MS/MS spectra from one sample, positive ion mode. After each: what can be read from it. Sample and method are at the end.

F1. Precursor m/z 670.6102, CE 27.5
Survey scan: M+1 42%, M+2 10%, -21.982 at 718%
1. 670.6104 100 precursor
2. 606.6188 10 C40H80NO2+ (C2HNaO lost)
3. 348.2937 2
4. 95.0855 2 C7H11+
5. 266.2841 1 C18H36N+
6. 90.0372 1
7. 588.6072 1
8. 102.1277 1 C6H16N+
9. 330.2822 1
10. 385.2744 1
11. 652.6104 1
12. 312.2719 1
13. 376.3228 1
14. 97.1013 1 C7H13+
Interpretation: [M+Na]+ of Cer 42:2;O2, C42H81NO3. This ion alone may not settle the call. Estimated probability 0.92. tR 22.3 min.

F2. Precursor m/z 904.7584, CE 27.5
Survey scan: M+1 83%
1. 293.2107 100 C18H29O3+
2. 577.5170 15 C37H69O4+
3. 95.0854 13 C7H11+
4. 631.4915 12 C39H67O6+
5. 605.4764 10 C37H65O6+
6. 71.0856 9 C5H11+
7. 81.0699 8 C6H9+
8. 99.0804 8 C6H11O+
9. 275.1998 8 C18H27O2+
10. 109.1011 8 C8H13+
11. 97.1013 7 C7H13+
12. 67.0544 6 C5H7+
13. 57.0702 6 C4H9+
14. 69.0700 6 C5H9+
Interpretation: Ion C55H102NO8+, likely [M+NH4]+ of C55H98O8; structure open. Likely class: Glycerolipids. Estimated probability 0.93. tR 22.3 min.

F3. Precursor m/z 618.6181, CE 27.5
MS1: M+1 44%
1. 264.2682 100 C18H34N+
2. 88.1120 17 C5H14N+
3. 282.2787 16 C18H36NO+
4. 252.2682 11 C17H34N+
5. 250.2529 6 C17H32N+
6. 95.0854 2
Interpretation: Level 3: Cer 18:1;O2/23:0 | C41H81NO3 | [M+H-H2O]+. tR 22.4 min.

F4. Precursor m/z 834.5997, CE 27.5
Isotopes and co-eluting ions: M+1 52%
1. 184.0732 100
2. 86.0964 4 C5H12N+
3. 185.0768 2
4. 95.0854 2
Interpretation: PC 40:6, C48H84NO8P, [M+H]+; phosphatidylcholine by its class-specific fragments. Only the total of carbons and double bonds is known. tR 22.3 min.

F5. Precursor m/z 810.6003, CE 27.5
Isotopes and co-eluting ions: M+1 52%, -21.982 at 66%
1. 184.0732 100
2. 264.2683 6 C18H34N+
3. 86.0963 3
4. 265.2728 2
Interpretation: phosphatidylcholine; PC 38:4; C46H84NO8P; [M+H]+. tR 22.3 min.

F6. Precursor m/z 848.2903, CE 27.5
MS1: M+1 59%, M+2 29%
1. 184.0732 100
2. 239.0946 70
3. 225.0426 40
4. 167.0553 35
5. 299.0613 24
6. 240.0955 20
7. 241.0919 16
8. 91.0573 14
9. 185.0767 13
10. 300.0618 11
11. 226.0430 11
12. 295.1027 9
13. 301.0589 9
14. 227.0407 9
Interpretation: Not annotated. tR 22.3 min.

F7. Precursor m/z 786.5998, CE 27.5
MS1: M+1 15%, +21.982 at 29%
1. 184.0733 100
2. 60.0811 31 C3H10N+
3. 59.0607 8
4. 60.0560 3
5. 86.0964 2
Interpretation: Fragments are those of a phosphatidylcholine. Mass fits PC 36:2, C44H84NO8P, as [M+H]+. tR 22.4 min.

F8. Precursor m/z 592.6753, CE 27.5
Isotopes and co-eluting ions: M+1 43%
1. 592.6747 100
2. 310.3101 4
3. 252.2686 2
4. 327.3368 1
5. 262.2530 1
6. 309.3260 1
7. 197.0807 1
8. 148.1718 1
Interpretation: No confident match or formula. tR 22.3 min.

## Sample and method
Acquired on: Thermo Q Exactive Orbitrap
Sample: method: positive mode; run type: pooled QC; treatment: High Fat Diet; chromatography: Reversed phase; Imtakt Cadenza CD-C18 (150 x 2.1mm, 3um); genotype: WT; material: Heart
Dataset: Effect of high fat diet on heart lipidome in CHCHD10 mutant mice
